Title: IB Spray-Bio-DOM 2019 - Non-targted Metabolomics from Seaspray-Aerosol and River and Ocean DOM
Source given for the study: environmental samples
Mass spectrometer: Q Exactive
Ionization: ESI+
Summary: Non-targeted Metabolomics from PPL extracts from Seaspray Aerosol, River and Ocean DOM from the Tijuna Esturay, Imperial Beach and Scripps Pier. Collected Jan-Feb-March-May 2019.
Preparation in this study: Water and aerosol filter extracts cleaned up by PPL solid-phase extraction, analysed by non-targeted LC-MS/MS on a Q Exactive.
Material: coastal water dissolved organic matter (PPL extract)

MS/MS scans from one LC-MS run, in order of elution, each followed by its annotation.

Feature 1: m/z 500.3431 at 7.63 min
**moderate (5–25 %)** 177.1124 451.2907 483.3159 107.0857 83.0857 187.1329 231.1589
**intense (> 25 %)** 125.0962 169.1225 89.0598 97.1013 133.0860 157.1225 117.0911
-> Likely formula C23H46O10 ([M+NH4]+, ion C23H50NO10+). Likely class: Fatty Acyls. (p = 1.00).
Peak formulas, by exact mass: 83.0857 C6H11+ | 89.0598 C4H9O2+ | 97.1013 C7H13+ | 107.0857 C8H11+ | 117.0911 C6H13O2+ | 125.0962 C8H13O+ | 133.0860 C6H13O3+ | 157.1225 C9H17O2+ | 169.1225 C10H17O2+ | 177.1124 C8H17O4+ | 187.1329 C10H19O3+ | 231.1589 C12H23O4+ | 451.2907 C22H43O9+ (loss of CH7NO) | 483.3159 C23H47O10+ (loss of NH3)
Chance of each structure for C23H46O10 [M+NH4]+: COC(=O)CCCCCCCOCCOCCOCCOCCOCCOCCOCCO (in silico), p=0.15 | other, p=0.85

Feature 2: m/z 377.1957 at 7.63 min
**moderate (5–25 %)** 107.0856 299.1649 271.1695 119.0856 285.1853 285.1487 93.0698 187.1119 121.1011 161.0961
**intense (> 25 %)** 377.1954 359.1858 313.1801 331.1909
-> Likely formula C21H28O6 ([M+H]+, ion C21H29O6+). (p = 0.87).
Peak formulas, by exact mass: 93.0698 C7H9+ | 107.0856 C8H11+ | 119.0856 C9H11+ | 121.1011 C9H13+ | 161.0961 C11H13O+ | 187.1119 C13H15O+ (loss of C8H14O5) | 271.1695 C18H23O2+ (loss of C3H6O4) | 285.1487 C18H21O3+ (loss of C3H8O3) | 285.1853 C19H25O2+ (loss of C2H4O4) | 299.1649 C19H23O3+ (loss of C2H6O3) | 313.1801 C20H25O3+ (loss of CH2O2 + H2O) | 331.1909 C20H27O4+ (loss of CH2O2) | 359.1858 C21H27O5+ (loss of H2O) | 377.1954 C21H29O6+ precursor

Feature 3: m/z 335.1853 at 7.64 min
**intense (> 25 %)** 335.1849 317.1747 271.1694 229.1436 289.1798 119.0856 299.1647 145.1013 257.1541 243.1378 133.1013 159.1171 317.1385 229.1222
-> Ion formula C19H27O5+; adduct and structure open. (p = 1.00).
Peak formulas, by exact mass: 119.0856 C9H11+ | 133.1013 C10H13+ | 145.1013 C11H13+ (loss of C8H14O5) | 159.1171 C12H15+ (loss of C7H12O5) | 229.1222 C15H17O2+ (loss of C4H10O3) | 229.1436 C12H21O4+ (loss of C7H6O) | 243.1378 C16H19O2+ (loss of C3H8O3) | 257.1541 C17H21O2+ (loss of C2H6O3) | 271.1694 C18H23O2+ (loss of CH2O2 + H2O) | 289.1798 C18H25O3+ (loss of CH2O2) | 299.1647 C19H23O3+ (loss of 2 H2O) | 317.1747 C19H25O4+ (loss of H2O) | 335.1849 C19H27O5+ precursor

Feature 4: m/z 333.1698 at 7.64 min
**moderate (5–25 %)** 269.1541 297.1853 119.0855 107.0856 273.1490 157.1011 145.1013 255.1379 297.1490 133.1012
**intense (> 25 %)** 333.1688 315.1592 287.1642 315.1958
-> Ion formula C19H25O5+; adduct and structure open. (p = 1.00).
Peak formulas, by exact mass: 107.0856 C8H11+ | 119.0855 C9H11+ | 133.1012 C10H13+ | 145.1013 C11H13+ (loss of C8H12O5) | 157.1011 C12H13+ (loss of C7H12O5) | 255.1379 C17H19O2+ (loss of C2H6O3) | 269.1541 C18H21O2+ (loss of CH2O2 + H2O) | 273.1490 C17H21O3+ (loss of C2H4O2) | 287.1642 C18H23O3+ (loss of CH2O2) | 297.1490 C19H21O3+ (loss of 2 H2O) | 315.1592 C19H23O4+ (loss of H2O) | 333.1688 C19H25O5+ precursor

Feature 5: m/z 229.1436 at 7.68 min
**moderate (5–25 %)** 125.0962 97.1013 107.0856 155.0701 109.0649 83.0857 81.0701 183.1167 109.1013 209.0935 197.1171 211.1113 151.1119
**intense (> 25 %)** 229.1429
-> Ion formula C12H21O4+; adduct and structure open. (p = 1.00).
Peak formulas, by exact mass: 81.0701 C6H9+ (loss of C6H12O4) | 83.0857 C6H11+ (loss of C6H10O4) | 97.1013 C7H13+ (loss of C5H8O4) | 107.0856 C8H11+ (loss of C4H10O4) | 109.0649 C7H9O+ (loss of C5H12O3) | 109.1013 C8H13+ (loss of C4H8O4) | 125.0962 C8H13O+ (loss of C4H8O3) | 151.1119 C10H15O+ (loss of C2H6O3) | 155.0701 C8H11O3+ (loss of C4H10O) | 197.1171 C11H17O3+ (loss of CH4O) | 229.1429 C12H21O4+ precursor

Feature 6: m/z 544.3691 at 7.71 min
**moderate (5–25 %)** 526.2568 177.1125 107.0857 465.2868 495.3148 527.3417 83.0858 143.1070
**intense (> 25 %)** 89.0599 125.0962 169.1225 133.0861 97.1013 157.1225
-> Likely formula C25H50O11 ([M+NH4]+, ion C25H54NO11+). (p = 0.99).
Peak formulas, by exact mass: 83.0858 C6H11+ | 89.0599 C4H9O2+ | 97.1013 C7H13+ | 107.0857 C8H11+ | 125.0962 C8H13O+ | 133.0861 C6H13O3+ | 143.1070 C8H15O2+ | 157.1225 C9H17O2+ | 169.1225 C10H17O2+ | 177.1125 C8H17O4+ | 527.3417 C25H51O11+ (loss of NH3)
Chance of each structure for C25H50O11 [M+NH4]+: COC(=O)CCCCCCCOCCOCCOCCOCCOCCOCCOCCOCCO (in silico), p=0.13 | other, p=0.87

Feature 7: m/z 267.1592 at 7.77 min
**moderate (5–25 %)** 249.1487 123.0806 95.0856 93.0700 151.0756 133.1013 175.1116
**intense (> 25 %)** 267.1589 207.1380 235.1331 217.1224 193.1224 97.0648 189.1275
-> Ion formula C15H23O4+; adduct and structure open. (p = 1.00).
Peak formulas, by exact mass: 93.0700 C7H9+ (loss of C8H14O4) | 95.0856 C7H11+ (loss of C8H12O4) | 97.0648 C6H9O+ (loss of C9H14O3) | 123.0806 C8H11O+ (loss of C7H12O3) | 133.1013 C10H13+ (loss of C5H10O4) | 151.0756 C9H11O2+ (loss of C6H12O2) | 175.1116 C12H15O+ (loss of C3H8O3) | 189.1275 C13H17O+ (loss of C2H6O3) | 193.1224 C12H17O2+ (loss of C3H6O2) | 207.1380 C13H19O2+ (loss of C2H4O2) | 217.1224 C14H17O2+ (loss of CH6O2) | 235.1331 C14H19O3+ (loss of CH4O) | 249.1487 C15H21O3+ (loss of H2O) | 267.1589 C15H23O4+ precursor

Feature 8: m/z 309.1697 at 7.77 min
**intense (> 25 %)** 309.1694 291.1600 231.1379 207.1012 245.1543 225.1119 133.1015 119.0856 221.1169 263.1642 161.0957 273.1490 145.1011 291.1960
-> Ion formula C17H25O5+; adduct and structure open. (p = 0.98).
Peak formulas, by exact mass: 119.0856 C9H11+ (loss of C8H14O5) | 133.1015 C10H13+ (loss of C7H12O5) | 145.1011 C11H13+ (loss of C6H12O5) | 161.0957 C11H13O+ (loss of C6H12O4) | 207.1012 C12H15O3+ (loss of C5H10O2) | 221.1169 C13H17O3+ (loss of C4H8O2) | 225.1119 C12H17O4+ (loss of C5H8O) | 231.1379 C15H19O2+ (loss of C2H6O3) | 245.1543 C16H21O2+ (loss of CH2O2 + H2O) | 263.1642 C16H23O3+ (loss of CH2O2) | 273.1490 C17H21O3+ (loss of 2 H2O) | 291.1600 C17H23O4+ (loss of H2O) | 309.1694 C17H25O5+ precursor
